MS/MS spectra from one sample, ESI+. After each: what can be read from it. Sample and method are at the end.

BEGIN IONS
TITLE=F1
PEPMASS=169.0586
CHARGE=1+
169.0586 11 C5H10N2NaO3+ precursor
153.0353 4
152.0512 6
152.0320 38 C5H7NNaO3+
151.0481 100 C5H8N2NaO2+
128.0196 1
126.1031 3
125.0713 2
124.0873 87
124.0373 5 C4H7NNaO2+
109.0763 18
97.0761 3
96.0683 7
83.0605 2
END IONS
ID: Glutamine, NC(=O)CCC(N)C(=O)O; C5H10N2O3, [M+Na]+. No standard was run. Likely class: Carboxylic acids and derivatives. (p = 0.94). RT 0.3 min.
Chance of each structure for C5H10N2O3 [M+Na]+: Glutamine, NC(=O)CCC(N)C(=O)O (0.94) | not listed (0.06)

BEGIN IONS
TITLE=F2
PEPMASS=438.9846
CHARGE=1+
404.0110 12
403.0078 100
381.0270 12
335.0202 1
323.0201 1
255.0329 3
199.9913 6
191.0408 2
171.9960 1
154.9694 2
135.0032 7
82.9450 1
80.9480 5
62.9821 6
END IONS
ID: Unknown. RT 0.3 min.

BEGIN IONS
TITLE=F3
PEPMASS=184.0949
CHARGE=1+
184.0949 24 C7H15NNaO3+ precursor
166.0865 4
163.0028 2
162.0076 2
143.9972 5
143.0320 2
142.9485 2
126.0246 5
125.9866 2
125.0213 100 C4H6NaO3+
120.9811 2
102.9704 4
84.9598 21
62.9821 1
END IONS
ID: Ion formula C7H15NNaO3+; adduct and structure open. Likely class: Organonitrogen compounds. Another ion of the same compound would help confirm this. (p = 0.98). RT 0.3 min.

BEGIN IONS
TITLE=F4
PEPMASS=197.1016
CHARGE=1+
197.1014 19 C6H14N4NaO2+ precursor
181.0588 9
180.0941 7
180.0747 31 C6H11N3NaO2+
179.0907 100 C6H12N4NaO+
162.0639 15
155.0793 5 C5H12N2NaO2+
153.0637 14 C5H10N2NaO2+
138.0530 68 C5H9NNaO2+
137.0690 47 C5H10N2NaO+
127.0395 5
85.0285 15 C4H5O2+
82.9450 17
80.9480 84
END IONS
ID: C6H14N4NaO2+; most likely C6H14N4O2 as [M+Na]+. No structure assigned. Likely class: Carboxylic acids and derivatives. (p = 0.98). RT 0.3 min.
Chance of each structure for C6H14N4O2 [M+Na]+: Arginine, NC(N)=NCCCC(N)C(=O)O (0.28) | not listed (0.72)

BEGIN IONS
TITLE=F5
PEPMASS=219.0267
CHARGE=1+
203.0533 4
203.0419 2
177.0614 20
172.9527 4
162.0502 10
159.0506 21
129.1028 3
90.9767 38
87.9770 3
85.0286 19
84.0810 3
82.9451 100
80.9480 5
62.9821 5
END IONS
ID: Unassigned. RT 0.3 min.

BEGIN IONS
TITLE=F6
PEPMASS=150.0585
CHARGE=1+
146.0302 14
133.0322 68 C5H9O2S+
128.0235 18
128.0196 89
119.0181 14
118.0351 12
110.0089 12
105.0035 21
104.0529 100 C4H10NS+
102.0551 28 C4H8NO2+
100.0244 47
82.9450 11
61.0111 30 C2H5S+
56.0500 82 C3H6N+
END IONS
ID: Methionine, CSCCC(N)C(=O)O; C5H11NO2S, [M+H]+. No standard was run. Likely class: Carboxylic acids and derivatives. (p = 0.91). RT 0.3 min.
Chance of each structure for C5H11NO2S [M+H]+: Methionine, CSCCC(N)C(=O)O (0.91) | not listed (0.09)

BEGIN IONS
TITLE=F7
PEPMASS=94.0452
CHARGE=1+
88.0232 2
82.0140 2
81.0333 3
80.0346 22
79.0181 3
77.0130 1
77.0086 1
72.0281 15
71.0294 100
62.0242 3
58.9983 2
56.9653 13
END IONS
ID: Not annotated. RT 0.4 min.

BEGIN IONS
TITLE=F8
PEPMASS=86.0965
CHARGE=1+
86.0966 100 C5H12N+ precursor
79.0182 2
71.0295 2
70.0736 4
69.0702 77 C5H9+
69.0338 2
67.0546 3
58.9612 1
58.0656 7 C3H8N+
57.0578 22
56.9653 57
56.0500 7 C3H6N+
53.0027 4
END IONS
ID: Ion formula C5H12N+; adduct and structure open. (p = 1.00). RT 0.4 min.
Chance of each structure: 1-amino-2-methylbutan-2-ol, CCC(C)(O)CN as [M+H-H2O]+ (0.05) | 2-methylbutan-1-imine, CCC(C)C=N as [M+H]+ (0.05) | not listed (0.90)

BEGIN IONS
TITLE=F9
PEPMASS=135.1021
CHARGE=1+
119.0496 2
119.0164 1
118.0654 2
91.0543 7
84.9598 2
76.9283 1
60.0529 3
59.0496 100 C3H7O+
57.0340 1
END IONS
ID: C6H15O3+; most likely C6H14O3 as [M+H]+. No structure assigned. Likely class: Organooxygen compounds. (p = 0.97). RT 0.6 min.
Chance of each structure for C6H14O3 [M+H]+: Diglyme, COCCOCCOC (0.44) | poly(propylene glycol) macromolecule, CC(O)COC(C)CO (0.04) | not listed (0.52)

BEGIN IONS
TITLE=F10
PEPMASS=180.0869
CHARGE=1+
162.1278 61
162.0913 17
148.0761 31
145.0499 37 C6H9O4+
127.0393 69 C6H7O3+
122.0968 28
116.0022 12
111.9686 18
97.9914 12
97.0286 32 C5H5O2+
85.0286 100 C4H5O2+
84.9598 35
69.0338 24 C4H5O+
56.9653 28
END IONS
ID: Ion formula C6H14NO5+; adduct and structure open. (p = 0.93). RT 0.7 min.

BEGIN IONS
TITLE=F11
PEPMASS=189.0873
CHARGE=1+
189.0874 22 C7H13N2O4+ precursor
155.0706 6
143.0820 9 C6H11N2O2+
127.0758 9
125.0601 10
114.0553 3
111.0443 7 C6H7O2+
102.0551 100 C4H8NO2+
88.9527 12
84.9598 19
76.0396 5 C2H6NO2+
69.0702 6 C5H9+
58.0656 9 C3H8N+
56.0500 19 C3H6N+
END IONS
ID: Ion formula C7H13N2O4+; adduct and structure open. Likely class: Carboxylic acids and derivatives. (p = 0.97). RT 0.8 min.

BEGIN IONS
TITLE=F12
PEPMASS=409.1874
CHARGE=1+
357.2777 3
264.9894 1
206.1021 2
205.0977 34 C11H13N2O2+
189.0746 13
188.0713 100 C11H10NO2+
159.0918 2
146.0605 17 C9H8NO+
122.0950 1
99.0122 1
90.9768 2
END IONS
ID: Ion formula C22H25N4O4+; adduct and structure open. Likely class: Indoles and derivatives. (p = 0.99). RT 1.1 min.
Chance of each structure for C11H12N2O2 [2M+H]+: Tryptophan, NC(Cc1c[nH]c2ccccc12)C(=O)O (0.30) | not listed (0.70)

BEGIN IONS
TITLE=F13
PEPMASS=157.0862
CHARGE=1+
157.0849 21 C8H13O3+ precursor
139.0760 92 C8H11O2+
130.0658 15
125.0030 41
121.0652 32 C8H9O+
111.0808 64 C7H11O+
106.9922 20
97.0650 100 C6H9O+
93.0701 98 C7H9+
83.0494 46 C5H7O+
79.0545 44 C6H7+
69.0703 13 C5H9+
58.0656 14
57.0340 20 C3H5O+
END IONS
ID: Ion formula C8H13O3+; adduct and structure open. (p = 1.00). RT 1.1 min.

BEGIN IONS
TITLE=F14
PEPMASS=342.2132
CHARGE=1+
300.0246 12
297.1547 72 C12H25O8+
279.1440 9 C12H23O7+
251.1478 9
175.0968 10 C8H15O4+
163.0967 9 C7H15O4+
140.0687 42
133.0863 19 C6H13O3+
131.0709 14 C6H11O3+
112.0998 53
103.0392 100 C4H7O3+
89.8842 8
89.0598 63 C4H9O2+
87.0442 16 C4H7O2+
END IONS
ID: C14H32NO8+; most likely C14H28O8 as [M+NH4]+. No structure assigned. (p = 0.92). RT 1.6 min.
Chance of each structure for C14H28O8 [M+NH4]+: CCOC(=O)COCCOCCOCCOCCOCCO (0.18) | not listed (0.82)

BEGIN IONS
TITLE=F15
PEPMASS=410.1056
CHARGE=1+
335.0739 7 C12H19N2O5S2+
307.0778 13 C11H19N2O4S2+
259.0750 13 C10H15N2O4S+
191.0491 41
174.0226 8 C6H8NO3S+
172.0606 29 C7H10NO4+
136.0255 11 C4H10NS2+
131.0537 6
130.0504 100 C5H8NO3+
92.9830 3
88.0217 76 C3H6NS+
84.0446 9 C4H6NO+
76.0397 7 C2H6NO2+
61.0112 15 C2H5S+
END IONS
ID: C14H24N3O7S2+; most likely C14H23N3O7S2 as [M+H]+. No structure assigned. Likely class: Carboxylic acids and derivatives. (p = 0.99). RT 1.6 min.
Chance of each structure for C14H23N3O7S2 [M+H]+: CSCSCC(NC(=O)CCC(NC(C)=O)C(=O)O)C(=O)NCC(=O)O (in silico) (0.21) | CSCSCC(NC(=O)C(CCC(=O)O)NC(C)=O)C(=O)NCC(=O)O (0.08) | not listed (0.71)

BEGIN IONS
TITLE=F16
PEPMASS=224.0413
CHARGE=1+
200.9734 4
177.9568 3
176.0380 9 C6H10NO3S+
159.9693 10
155.9750 7
141.9590 10
135.0310 3
134.0275 100 C4H8NO2S+
130.0326 9 C5H8NOS+
113.9640 9 C3NO2S+
89.0598 3
88.0217 43 C3H6NS+
61.0111 27 C2H5S+
59.0496 3
END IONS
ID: C7H14NO3S2+; most likely C7H13NO3S2 as [M+H]+. No structure assigned. Likely class: Carboxylic acids and derivatives. (p = 0.95). RT 1.7 min.
Chance of each structure for C7H13NO3S2 [M+H]+: 2-acetamido-3-(methylsulfanylmethylsulfanyl)propanoic acid, CSCSCC(NC(C)=O)C(=O)O (0.41) | 2-acetamido-4-(methyldisulfanyl)butanoic acid, CSSCCC(NC(C)=O)C(=O)O (0.04) | not listed (0.55)

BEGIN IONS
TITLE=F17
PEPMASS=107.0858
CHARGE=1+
107.0858 38 C8H11+ precursor
91.0544 38 C7H7+
88.0046 9
80.0496 32
79.0544 100 C6H7+
75.9950 10
END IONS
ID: Ion formula C8H11+; adduct and structure open. (p = 0.99). RT 1.8 min.

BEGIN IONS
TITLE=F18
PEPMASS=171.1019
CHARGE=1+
171.1017 18 C9H15O3+ precursor
153.0913 47 C9H13O2+
148.9773 29
139.0760 28 C8H11O2+
135.0809 60 C9H11O+
111.0807 53 C7H11O+
107.0858 47 C8H11+
97.0650 100 C6H9O+
95.0493 17 C6H7O+
93.0700 46 C7H9+
89.0711 38
88.9527 25
72.0447 23
69.0703 17 C5H9+
END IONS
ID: Ion formula C9H15O3+; adduct and structure open. (p = 1.00). RT 1.8 min.

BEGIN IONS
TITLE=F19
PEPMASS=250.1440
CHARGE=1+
250.1441 69 C14H20NO3+ precursor
232.1331 10 C14H18NO2+
226.9546 2
205.1425 16
204.1389 100 C13H18NO+
194.0818 3
190.0875 2
177.0748 3
176.0712 27 C10H10NO2+
137.0841 3
117.0550 2
101.0600 15 C5H9O2+
87.0443 9 C4H7O2+
80.9481 2
END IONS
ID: Ion formula C14H20NO3+; adduct and structure open. (p = 1.00). RT 2.0 min.

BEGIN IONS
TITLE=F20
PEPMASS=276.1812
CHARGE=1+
259.1001 38
199.0974 38 C10H15O4+
182.0900 10
181.0864 69 C10H13O3+
164.0793 12
163.0755 100 C10H11O2+
153.0912 13
136.0843 8
135.0809 87 C9H11O+
121.0652 28 C8H9O+
117.0702 16 C9H9+
107.0493 11 C7H7O+
93.0700 22 C7H9+
91.0542 11 C7H7+
END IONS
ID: C13H26NO5+; most likely C13H22O5 as [M+NH4]+. No structure assigned. (p = 0.91). RT 2.0 min.

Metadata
Organism or sample type: Mus musculus
Acquired on: Q Exactive
Study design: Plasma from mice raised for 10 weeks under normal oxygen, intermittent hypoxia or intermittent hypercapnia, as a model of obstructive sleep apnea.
Run details: material: blood plasma; time: 10 weeks
Data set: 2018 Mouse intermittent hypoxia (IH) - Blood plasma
